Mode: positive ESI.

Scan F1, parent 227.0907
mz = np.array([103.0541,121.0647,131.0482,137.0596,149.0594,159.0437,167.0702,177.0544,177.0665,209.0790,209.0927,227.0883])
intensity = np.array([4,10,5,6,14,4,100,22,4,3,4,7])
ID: Likely formula C11H14O5 ([M+H]+, ion C11H15O5+). RT 28 s.
Fragment ions: 177.0544: C10H9O3+ (loss of CH6O2); 167.0702: C9H11O3+ (loss of C2H4O2); 159.0437: C10H7O2+ (loss of CH8O3); 149.0594: C9H9O2+ (loss of C2H6O3); 137.0596: C8H9O2+ (loss of C3H6O3); 131.0482: C9H7O+ (loss of C2H8O4); 121.0647: C8H9O+

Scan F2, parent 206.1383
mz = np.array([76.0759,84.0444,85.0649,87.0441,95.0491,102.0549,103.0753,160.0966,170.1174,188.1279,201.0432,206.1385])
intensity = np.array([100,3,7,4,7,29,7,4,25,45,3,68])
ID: Dexpanthenol, C9H19NO4, [M+H]+, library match (level 2). SMILES CC(C)(CO)C(O)C(=O)NCCCO. RT 34 s.
Fragment ions: 206.1385: C9H20NO4+ precursor; 188.1279: C9H18NO3+ (loss of H2O); 170.1174: C9H16NO2+ (loss of 2 H2O); 103.0753: C5H11O2+ from *C(O)C(C)(C)CO; 102.0549: C4H8NO2+ from *C(=O)NCCCO; 95.0491: C6H7O+; 85.0649: C5H9O+; 84.0444: C4H6NO+; 76.0759: C3H10NO+

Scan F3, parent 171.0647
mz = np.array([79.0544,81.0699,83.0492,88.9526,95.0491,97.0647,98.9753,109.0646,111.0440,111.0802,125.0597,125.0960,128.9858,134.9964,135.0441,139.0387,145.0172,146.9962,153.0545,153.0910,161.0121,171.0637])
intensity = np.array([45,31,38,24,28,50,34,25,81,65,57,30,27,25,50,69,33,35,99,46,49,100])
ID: Ion formula C8H11O4+; adduct and structure open. RT 38 s.
Candidates for C8H10O4 [M+H]+, with the chance of each: 3,4,4a,7,8,8a-hexahydropyrano[3,2-b]pyran-2,6-dione, O=C1CCC2OC(=O)CCC2O1: 10%; O=CC1CC2OC(=O)CCC2O1: 8%; something else: 82%
Fragment ions: 171.0637: C8H11O4+ precursor; 153.0545: C8H9O3+ (loss of H2O); 139.0387: C7H7O3+ (loss of CH4O); 135.0441: C8H7O2+ (loss of 2 H2O); 125.0597: C7H9O2+ (loss of CH2O2); 111.0440: C6H7O2+ (loss of C2H4O2); 109.0646: C7H9O+ (loss of CH2O3); 97.0647: C6H9O+ (loss of C2H2O3); 95.0491: C6H7O+ (loss of C2H4O3); 83.0492: C5H7O+ (loss of C3H4O3); 81.0699: C6H9+ (loss of C2H2O4); 79.0544: C6H7+ (loss of C2H4O4)

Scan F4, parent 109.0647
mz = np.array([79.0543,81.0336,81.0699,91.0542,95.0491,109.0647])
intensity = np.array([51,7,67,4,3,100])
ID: Ion formula C7H9O+; adduct and structure open. RT 39 s.
Fragment ions: 109.0647: C7H9O+ precursor; 91.0542: C7H7+ (loss of H2O); 81.0699: C6H9+ (loss of CO); 81.0336: C5H5O+ (loss of C2H4); 79.0543: C6H7+ (loss of CH2O)

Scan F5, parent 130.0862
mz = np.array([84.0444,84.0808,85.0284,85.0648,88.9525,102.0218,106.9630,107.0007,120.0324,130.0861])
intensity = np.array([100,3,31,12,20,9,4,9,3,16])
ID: Ion formula C6H12NO2+; adduct and structure open. RT 41 s.
Fragment ions: 130.0861: C6H12NO2+ precursor; 85.0648: C5H9O+ (loss of CH3NO); 85.0284: C4H5O2+ (loss of C2H7N); 84.0444: C4H6NO+ (loss of C2H6O)

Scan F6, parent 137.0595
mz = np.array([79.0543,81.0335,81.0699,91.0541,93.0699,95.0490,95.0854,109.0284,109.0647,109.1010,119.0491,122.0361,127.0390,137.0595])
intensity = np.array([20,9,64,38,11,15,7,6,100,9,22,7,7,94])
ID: Ion formula C8H9O2+; adduct and structure open. RT 41 s.
Fragment ions: 137.0595: C8H9O2+ precursor; 119.0491: C8H7O+ (loss of H2O); 109.0647: C7H9O+ (loss of CO); 109.0284: C6H5O2+ (loss of C2H4); 95.0490: C6H7O+ (loss of C2H2O); 93.0699: C7H9+ (loss of CO2); 91.0541: C7H7+ (loss of CH2O2); 81.0699: C6H9+ (loss of C2O2); 81.0335: C5H5O+ (loss of C3H4O); 79.0543: C6H7+ (loss of C2H2O2)

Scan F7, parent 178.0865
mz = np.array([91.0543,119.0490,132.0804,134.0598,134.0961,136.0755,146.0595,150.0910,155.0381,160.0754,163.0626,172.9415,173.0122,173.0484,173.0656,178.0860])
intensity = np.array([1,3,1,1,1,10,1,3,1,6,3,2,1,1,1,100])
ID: Likely formula C10H11NO2 ([M+H]+, ion C10H12NO2+). RT 42 s.
Candidates for C10H11NO2 [M+H]+, with the chance of each: 5-Hydroxytryptophol, OCCc1c[nH]c2ccc(O)cc12: 14%; something else: 86%
Fragment ions: 178.0860: C10H12NO2+ precursor; 163.0626: C9H9NO2+•; 160.0754: C10H10NO+ (loss of H2O); 150.0910: C9H12NO+ (loss of CO); 146.0595: C9H8NO+ (loss of CH4O); 136.0755: C8H10NO+ (loss of C2H2O); 134.0961: C9H12N+ (loss of CO2); 134.0598: C8H8NO+ (loss of C2H4O); 132.0804: C9H10N+ (loss of CH2O2); 119.0490: C8H7O+ (loss of C2H5NO); 91.0543: C7H7+ (loss of C3H5NO2)

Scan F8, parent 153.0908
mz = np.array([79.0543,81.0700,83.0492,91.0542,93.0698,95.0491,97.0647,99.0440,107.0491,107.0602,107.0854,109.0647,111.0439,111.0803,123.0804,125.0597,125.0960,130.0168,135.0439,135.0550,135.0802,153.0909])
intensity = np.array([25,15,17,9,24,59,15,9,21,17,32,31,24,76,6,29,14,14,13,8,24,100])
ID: Ion formula C9H13O2+; adduct and structure open. RT 42 s.
Fragment ions: 153.0909: C9H13O2+ precursor; 135.0802: C9H11O+ (loss of H2O); 125.0960: C8H13O+ (loss of CO); 125.0597: C7H9O2+ (loss of C2H4); 123.0804: C8H11O+ (loss of CH2O); 111.0803: C7H11O+ (loss of C2H2O); 111.0439: C6H7O2+ (loss of C3H6); 109.0647: C7H9O+ (loss of C2H4O); 107.0854: C8H11+ (loss of CH2O2); 107.0491: C7H7O+ (loss of C2H6O); 99.0440: C5H7O2+ (loss of C4H6); 97.0647: C6H9O+ (loss of C3H4O); 95.0491: C6H7O+ (loss of C3H6O); 93.0698: C7H9+ (loss of C2H4O2); 91.0542: C7H7+ (loss of C2H6O2); 83.0492: C5H7O+ (loss of C4H6O); 81.0700: C6H9+ (loss of C3H4O2); 79.0543: C6H7+ (loss of C3H6O2)

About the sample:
Study organism: Homo sapiens
Mass spectrometer: Q Exactive
Material: surface swab
Setting: house
Extract: ethanol
Dataset: Homechem LCMS data
